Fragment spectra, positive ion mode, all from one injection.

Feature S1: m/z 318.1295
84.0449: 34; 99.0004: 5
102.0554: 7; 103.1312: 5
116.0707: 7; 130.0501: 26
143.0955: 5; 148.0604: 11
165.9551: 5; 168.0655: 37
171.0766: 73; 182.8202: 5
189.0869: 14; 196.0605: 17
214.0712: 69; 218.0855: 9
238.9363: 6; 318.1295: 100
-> C12H20N3O7+; most likely C12H19N3O7 as [M+H]+. No structure assigned. Likely class: Carboxylic acids and derivatives. Retention 4.0 min.

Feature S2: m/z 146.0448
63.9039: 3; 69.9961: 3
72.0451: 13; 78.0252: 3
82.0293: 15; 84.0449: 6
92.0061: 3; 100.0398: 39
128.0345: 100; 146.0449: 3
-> Peaks explained: 128.0345 C5H6NO3+, 100.0398 C4H6NO2+, 82.0293 C4H4NO+, 72.0451 C3H6NO+. The ion is C5H8NO4+. Retention 4.0 min.
Possible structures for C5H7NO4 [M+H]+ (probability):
  2-iminopentanedioic acid, N=C(CCC(=O)O)C(=O)O (0.13)
  not listed (0.87)

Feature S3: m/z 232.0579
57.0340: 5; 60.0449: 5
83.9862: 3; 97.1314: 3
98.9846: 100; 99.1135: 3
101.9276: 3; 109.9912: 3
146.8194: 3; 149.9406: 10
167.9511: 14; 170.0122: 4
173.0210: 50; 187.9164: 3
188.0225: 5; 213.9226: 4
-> Fragment formulas: 173.0210 C3H10O6P+, 98.9846 H4O4P+, 60.0449 C2H6NO+, 57.0340 C3H5O+. The ion is C5H15NO7P+. Likely class: Glycerophospholipids. Retention 4.1 min.

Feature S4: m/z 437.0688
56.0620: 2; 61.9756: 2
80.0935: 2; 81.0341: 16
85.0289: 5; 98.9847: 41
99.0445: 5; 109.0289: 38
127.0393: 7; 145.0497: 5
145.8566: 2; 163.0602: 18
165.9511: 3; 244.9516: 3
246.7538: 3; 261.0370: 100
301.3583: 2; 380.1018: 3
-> Fragments: 261.0370 C6H14O9P+, 109.0289 C6H5O2+, 98.9847 H4O4P+. C12H22O15P+; most likely C12H21O15P as [M+H]+. No structure assigned. Likely class: Organooxygen compounds. Retention 3.9 min.
Possible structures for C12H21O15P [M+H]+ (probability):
  O=C(O)C1OC(OC2C(O)C(O)C(O)C(OP(=O)(O)O)C2O)C(O)C(O)C1O (in silico) (0.06)
  O=C(O)C1OC(OC2C(O)C(O)C(O)C(O)C2OP(=O)(O)O)C(O)C(O)C1O (in silico) (0.05)
  not listed (0.89)

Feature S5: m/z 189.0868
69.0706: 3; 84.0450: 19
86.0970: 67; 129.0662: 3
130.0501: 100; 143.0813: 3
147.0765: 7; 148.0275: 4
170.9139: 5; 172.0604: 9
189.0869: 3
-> Peaks explained: 130.0501 C5H8NO3+, 86.0970 C5H12N+. The ion is C7H13N2O4+. Likely class: Carboxylic acids and derivatives. May be an in-source fragment. Retention 4.0 min.

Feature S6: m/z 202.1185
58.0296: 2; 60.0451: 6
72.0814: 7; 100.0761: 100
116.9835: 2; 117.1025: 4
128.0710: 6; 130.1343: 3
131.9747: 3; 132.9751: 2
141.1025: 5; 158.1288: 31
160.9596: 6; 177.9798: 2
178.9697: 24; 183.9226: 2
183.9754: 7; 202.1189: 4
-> Fragment formulas: 158.1288 C7H16N3O+, 128.0710 C6H10NO2+, 100.0761 C5H10NO+, 72.0814 C4H10N+. The ion is C8H16N3O3+. Retention 3.8 min.

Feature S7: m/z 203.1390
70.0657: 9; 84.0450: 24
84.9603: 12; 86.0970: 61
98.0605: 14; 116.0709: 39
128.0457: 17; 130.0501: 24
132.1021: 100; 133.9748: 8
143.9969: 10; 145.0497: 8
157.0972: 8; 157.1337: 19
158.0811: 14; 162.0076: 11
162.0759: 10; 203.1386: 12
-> Main product ions: 132.1021 C6H14NO2+, 116.0709 C5H10NO2+, 86.0970 C5H12N+. C9H19N2O3+; most likely C9H18N2O3 as [M+H]+. No structure assigned. Likely class: Carboxylic acids and derivatives. Retention 4.2 min.
Possible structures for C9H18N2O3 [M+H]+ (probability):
  Ala-Leu, CC(C)CC(NC(=O)C(C)N)C(=O)O (0.49)
  Ala-Ile, CCC(C)C(NC(=O)C(C)N)C(=O)O (0.24)
  not listed (0.27)

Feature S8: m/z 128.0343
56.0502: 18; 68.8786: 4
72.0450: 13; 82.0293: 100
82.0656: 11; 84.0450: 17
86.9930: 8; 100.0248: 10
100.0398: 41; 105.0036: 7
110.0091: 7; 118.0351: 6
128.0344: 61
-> Fragment formulas: 100.0398 C4H6NO2+, 84.0450 C4H6NO+, 82.0293 C4H4NO+, 56.0502 C3H6N+. The ion is C5H6NO3+. Retention 4.1 min.

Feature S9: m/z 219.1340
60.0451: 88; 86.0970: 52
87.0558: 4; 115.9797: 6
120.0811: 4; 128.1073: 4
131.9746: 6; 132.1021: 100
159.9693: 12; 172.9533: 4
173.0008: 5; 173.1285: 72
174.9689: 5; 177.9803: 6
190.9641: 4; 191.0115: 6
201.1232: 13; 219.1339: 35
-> Peaks explained: 132.1021 C6H14NO2+, 60.0451 C2H6NO+. [M+H]+ of C9H18N2O4. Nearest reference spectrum Serylleucine, CC(C)CC(NC(=O)C(N)CO)C(=O)O; the fit is partial, so an isomer is as likely. Compound class: Organic acids and derivatives > Carboxylic acids and derivatives. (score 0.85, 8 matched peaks). Retention 4.2 min.

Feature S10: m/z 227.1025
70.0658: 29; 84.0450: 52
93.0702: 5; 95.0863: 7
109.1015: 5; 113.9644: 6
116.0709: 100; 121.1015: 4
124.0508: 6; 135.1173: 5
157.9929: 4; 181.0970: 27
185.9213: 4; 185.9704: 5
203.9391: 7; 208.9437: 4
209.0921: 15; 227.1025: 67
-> Main product ions: 116.0709 C5H10NO2+, 84.0450 C4H6NO+. The ion is C10H15N2O4+. Likely class: Carboxylic acids and derivatives. Retention 3.9 min.

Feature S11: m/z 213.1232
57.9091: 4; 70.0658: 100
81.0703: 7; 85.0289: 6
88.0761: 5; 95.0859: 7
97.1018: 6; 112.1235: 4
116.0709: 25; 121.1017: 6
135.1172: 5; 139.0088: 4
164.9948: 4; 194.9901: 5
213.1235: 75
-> Main product ions: 116.0709 C5H10NO2+, 70.0658 C4H8N+. C10H17N2O3+; most likely C10H16N2O3 as [M+H]+. No structure assigned. Likely class: Carboxylic acids and derivatives. Retention 4.1 min.
Possible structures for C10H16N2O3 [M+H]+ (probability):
  Pro-Pro, O=C(O)C1CCCN1C(=O)C1CCCN1 (0.53)
  not listed (0.47)

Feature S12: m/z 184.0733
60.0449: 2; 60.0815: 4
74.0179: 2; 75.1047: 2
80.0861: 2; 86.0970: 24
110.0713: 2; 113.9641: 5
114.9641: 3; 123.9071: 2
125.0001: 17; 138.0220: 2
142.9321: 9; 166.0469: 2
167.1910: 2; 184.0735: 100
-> Peaks explained: 125.0001 C2H6O4P+, 86.0970 C5H12N+, 60.0815 C3H10N+. The ion is C5H15NO4P+. Likely class: Organic phosphoric acids and derivatives. Retention 3.8 min.

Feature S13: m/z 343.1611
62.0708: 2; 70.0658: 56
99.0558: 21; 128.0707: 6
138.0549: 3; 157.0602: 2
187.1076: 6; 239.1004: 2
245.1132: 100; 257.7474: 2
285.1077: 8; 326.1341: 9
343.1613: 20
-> Fragment formulas: 285.1077 C12H17N2O6+, 245.1132 C10H17N2O5+, 187.1076 C8H15N2O3+, 128.0707 C6H10NO2+, 99.0558 C4H7N2O+, 70.0658 C4H8N+. C14H23N4O6+; most likely C14H22N4O6 as [M+H]+. No structure assigned. Retention 3.8 min.

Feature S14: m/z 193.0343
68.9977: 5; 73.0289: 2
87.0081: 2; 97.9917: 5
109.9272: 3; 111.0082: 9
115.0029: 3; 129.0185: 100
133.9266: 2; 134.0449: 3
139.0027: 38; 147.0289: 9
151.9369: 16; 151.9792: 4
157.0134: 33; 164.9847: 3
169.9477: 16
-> [M+H]+ of Citric acid (C6H8O7); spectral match. O=C(O)CC(O)(CC(=O)O)C(=O)O. Class: Organic acids and derivatives > Carboxylic acids and derivatives. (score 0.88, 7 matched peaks). Retention 4.2 min.

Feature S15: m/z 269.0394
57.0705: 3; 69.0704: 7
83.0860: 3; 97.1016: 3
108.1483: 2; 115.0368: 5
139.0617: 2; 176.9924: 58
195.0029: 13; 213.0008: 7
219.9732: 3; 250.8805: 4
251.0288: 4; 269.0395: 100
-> Fragment formulas: 251.0288 C6H13NaO7P+, 195.0029 C3H9NaO6P+, 176.9924 C3H7NaO5P+, 115.0368 C3H8NaO3+, 69.0704 C5H9+, 57.0705 C4H9+. C6H15NaO8P+; most likely C6H15O8P as [M+Na]+. No structure assigned. Retention 4.1 min.
Possible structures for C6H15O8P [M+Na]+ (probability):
  glycero-3-phospho-(1'-glycerol), O=P(O)(OCC(O)CO)OCC(O)CO (0.51)
  bis(1,3-dihydroxypropan-2-yl) hydrogen phosphate, O=P(O)(OC(CO)CO)OC(CO)CO (0.07)
  O=P(O)(OCC(O)CO)OC(CO)CO (0.04)
  not listed (0.38)

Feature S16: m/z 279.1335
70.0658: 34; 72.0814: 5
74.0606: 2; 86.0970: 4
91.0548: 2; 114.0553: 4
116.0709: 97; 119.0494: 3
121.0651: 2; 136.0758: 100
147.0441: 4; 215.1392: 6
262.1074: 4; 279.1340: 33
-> Fragment formulas: 136.0758 C8H10NO+, 116.0709 C5H10NO2+, 70.0658 C4H8N+. C14H19N2O4+; most likely C14H18N2O4 as [M+H]+. No structure assigned. Likely class: Carboxylic acids and derivatives. Retention 4.2 min.
Possible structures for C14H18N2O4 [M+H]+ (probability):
  tyrosyl-proline, NC(Cc1ccc(O)cc1)C(=O)N1CCCC1C(=O)O (0.30)
  not listed (0.70)

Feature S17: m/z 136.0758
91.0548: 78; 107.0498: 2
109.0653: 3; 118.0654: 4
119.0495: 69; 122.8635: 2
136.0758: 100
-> Peaks explained: 119.0495 C8H7O+, 118.0654 C8H8N+, 91.0548 C7H7+. The ion is C8H10NO+. May be an in-source fragment. Retention 4.2 min.

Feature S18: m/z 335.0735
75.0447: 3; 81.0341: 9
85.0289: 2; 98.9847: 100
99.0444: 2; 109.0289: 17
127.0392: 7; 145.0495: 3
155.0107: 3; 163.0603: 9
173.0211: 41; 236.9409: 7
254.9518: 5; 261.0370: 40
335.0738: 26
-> Assigned ions: 173.0211 C3H10O6P+, 98.9847 H4O4P+. C9H20O11P+; most likely C9H19O11P as [M+H]+. No structure assigned. Likely class: Glycerophospholipids. Retention 3.9 min.
Possible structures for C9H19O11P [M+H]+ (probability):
  Glycerylphosphoinositol, O=P(O)(OCC(O)CO)OC1C(O)C(O)C(O)C(O)C1O (0.39)
  O=P(O)(OCC(O)CO)OC1OC(CO)C(O)C(O)C1O (0.04)
  O=P(O)(OC(CO)CO)OC1C(O)C(O)C(O)C(O)C1O (in silico) (0.03)
  not listed (0.54)

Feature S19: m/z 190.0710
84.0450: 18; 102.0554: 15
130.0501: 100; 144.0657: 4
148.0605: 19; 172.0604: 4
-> Fragments: 148.0605 C5H10NO4+, 130.0501 C5H8NO3+, 84.0450 C4H6NO+. Neutral formula C7H11NO5 ([M+H]+); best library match N-acetyl-dl-glutamic acid, SMILES CC(O)=NC(CCC(=O)O)C(=O)O. Belongs to Organic acids and derivatives / Carboxylic acids and derivatives. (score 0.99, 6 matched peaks). Retention 4.2 min.

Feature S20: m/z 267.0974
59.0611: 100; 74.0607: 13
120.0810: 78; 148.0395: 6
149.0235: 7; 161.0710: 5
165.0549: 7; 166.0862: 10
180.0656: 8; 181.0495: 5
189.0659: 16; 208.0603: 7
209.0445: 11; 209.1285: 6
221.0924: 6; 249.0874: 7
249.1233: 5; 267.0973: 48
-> Fragments: 189.0659 C10H9N2O2+, 120.0810 C8H10N+, 74.0607 C3H8NO+, 59.0611 C2H7N2+. The ion is C12H15N2O5+. Retention 4.2 min.

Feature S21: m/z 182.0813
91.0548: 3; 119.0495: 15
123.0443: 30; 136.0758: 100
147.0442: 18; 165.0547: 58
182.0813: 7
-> Neutral losses: H3N (ammonia) to 165.0547, CH2O2 (formic acid (or H2O + CO)) to 136.0758. Diagnostic: 136.0758 tyrosine immonium. [M+H]+ of Tyrosine (C9H11NO3); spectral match. c1cc(O)ccc1CC(N)C(=O)O. Belongs to Organic acids and derivatives / Carboxylic acids and derivatives. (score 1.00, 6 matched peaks). Retention 4.2 min.

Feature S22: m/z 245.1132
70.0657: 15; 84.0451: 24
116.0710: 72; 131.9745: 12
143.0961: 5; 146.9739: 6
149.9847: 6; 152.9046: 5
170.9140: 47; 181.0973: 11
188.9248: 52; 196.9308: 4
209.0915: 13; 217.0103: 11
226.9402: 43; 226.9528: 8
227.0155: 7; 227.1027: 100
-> Assigned ions: 227.1027 C10H15N2O4+, 116.0710 C5H10NO2+, 84.0451 C4H6NO+. C10H17N2O5+; most likely C10H16N2O5 as [M+H]+. No structure assigned. Likely class: Carboxylic acids and derivatives. Retention 4.0 min.
Possible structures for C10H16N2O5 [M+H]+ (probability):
  Glu-Pro, NC(CCC(=O)O)C(=O)N1CCCC1C(=O)O (0.48)
  NC(CCC(=O)O)C(=O)N1CC(O)CC1C=O (0.04)
  not listed (0.48)

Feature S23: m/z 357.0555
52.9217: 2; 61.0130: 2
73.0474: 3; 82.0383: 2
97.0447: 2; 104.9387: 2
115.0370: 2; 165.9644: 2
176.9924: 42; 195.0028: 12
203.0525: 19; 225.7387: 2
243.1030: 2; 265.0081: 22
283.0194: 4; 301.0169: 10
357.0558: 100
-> Fragment formulas: 265.0081 C6H11NaO8P+, 176.9924 C3H7NaO5P+. C9H19NaO11P+; most likely C9H19O11P as [M+Na]+. No structure assigned. Retention 3.9 min.
Possible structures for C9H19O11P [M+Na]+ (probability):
  Glycerylphosphoinositol, O=P(O)(OCC(O)CO)OC1C(O)C(O)C(O)C(O)C1O (0.38)
  O=P(O)(OC(CO)CO)OC1C(O)C(O)C(O)C(O)C1O (in silico) (0.05)
  O=P(O)(OCC(O)CO)OC1OC(CO)C(O)C(O)C1O (0.04)
  not listed (0.53)

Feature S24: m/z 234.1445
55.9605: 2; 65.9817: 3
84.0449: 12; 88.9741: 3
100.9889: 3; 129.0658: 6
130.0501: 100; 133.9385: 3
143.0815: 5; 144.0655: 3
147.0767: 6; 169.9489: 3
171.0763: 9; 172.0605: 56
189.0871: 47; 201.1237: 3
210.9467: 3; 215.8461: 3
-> Fragment formulas: 189.0871 C7H13N2O4+, 171.0763 C7H11N2O3+, 130.0501 C5H8NO3+, 84.0449 C4H6NO+. The ion is C9H20N3O4+. Likely class: Carboxylic acids and derivatives. Retention 4.1 min.

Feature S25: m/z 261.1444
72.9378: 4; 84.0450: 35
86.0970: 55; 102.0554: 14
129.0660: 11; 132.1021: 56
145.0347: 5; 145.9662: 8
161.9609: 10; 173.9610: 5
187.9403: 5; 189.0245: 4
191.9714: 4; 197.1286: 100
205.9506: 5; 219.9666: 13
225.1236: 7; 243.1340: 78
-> Main product ions: 243.1340 C11H19N2O4+, 197.1286 C10H17N2O2+, 132.1021 C6H14NO2+, 86.0970 C5H12N+. C11H21N2O5+; most likely C11H20N2O5 as [M+H]+. No structure assigned. Likely class: Carboxylic acids and derivatives. Retention 4.2 min.
Possible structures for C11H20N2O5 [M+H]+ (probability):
  Glu-Leu, CC(C)CC(NC(=O)C(N)CCC(=O)O)C(=O)O (0.50)
  glutamylisoleucine, CCC(C)C(NC(=O)C(N)CCC(=O)O)C(=O)O (0.06)
  not listed (0.44)

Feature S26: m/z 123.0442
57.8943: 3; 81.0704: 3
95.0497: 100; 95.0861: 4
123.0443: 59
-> The ion is C7H7O2+. May be an in-source fragment. Retention 4.2 min.

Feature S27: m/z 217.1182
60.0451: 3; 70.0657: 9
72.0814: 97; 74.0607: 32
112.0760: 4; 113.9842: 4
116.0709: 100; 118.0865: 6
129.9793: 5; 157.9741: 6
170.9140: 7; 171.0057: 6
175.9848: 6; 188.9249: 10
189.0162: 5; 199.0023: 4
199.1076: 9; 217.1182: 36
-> Fragments: 116.0709 C5H10NO2+, 72.0814 C4H10N+. C9H17N2O4+; most likely C9H16N2O4 as [M+H]+. No structure assigned. Likely class: Carboxylic acids and derivatives. Retention 3.9 min.
Possible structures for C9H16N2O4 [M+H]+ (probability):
  H-thr-pro-oh, CC(O)C(N)C(=O)N1CCCC1C(=O)O (0.30)
  not listed (0.70)

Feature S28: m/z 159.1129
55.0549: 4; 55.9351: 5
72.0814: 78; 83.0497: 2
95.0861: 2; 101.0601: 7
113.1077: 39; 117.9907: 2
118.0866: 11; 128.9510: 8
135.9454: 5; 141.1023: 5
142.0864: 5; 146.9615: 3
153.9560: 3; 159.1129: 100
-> Assigned ions: 118.0866 C5H12NO2+, 113.1077 C6H13N2+, 101.0601 C5H9O2+, 72.0814 C4H10N+. C7H15N2O2+; most likely C7H14N2O2 as [M+H]+. No structure assigned. Likely class: Carboxylic acids and derivatives. Retention 4.2 min.
Possible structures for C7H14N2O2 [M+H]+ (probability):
  CC(=N)NC(C(=O)O)C(C)C (in silico) (0.16)
  not listed (0.84)

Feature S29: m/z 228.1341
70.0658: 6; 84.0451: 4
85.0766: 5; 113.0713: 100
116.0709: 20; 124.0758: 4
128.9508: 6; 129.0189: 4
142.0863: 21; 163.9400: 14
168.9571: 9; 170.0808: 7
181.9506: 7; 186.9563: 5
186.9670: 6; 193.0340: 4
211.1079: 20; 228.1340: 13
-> Assigned ions: 211.1079 C10H15N2O3+, 170.0808 C8H12NO3+, 142.0863 C7H12NO2+, 116.0709 C5H10NO2+, 113.0713 C5H9N2O+, 70.0658 C4H8N+. C10H18N3O3+; most likely C10H17N3O3 as [M+H]+. No structure assigned. Likely class: Carboxylic acids and derivatives. Retention 4.1 min.

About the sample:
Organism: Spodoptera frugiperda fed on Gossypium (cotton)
MS platform: Q Exactive
Preparation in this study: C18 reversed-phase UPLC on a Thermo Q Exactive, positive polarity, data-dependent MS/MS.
Material: larval midgut content
Method: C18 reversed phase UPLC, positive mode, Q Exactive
Project: Massive Cotton pos gutcontent faeces
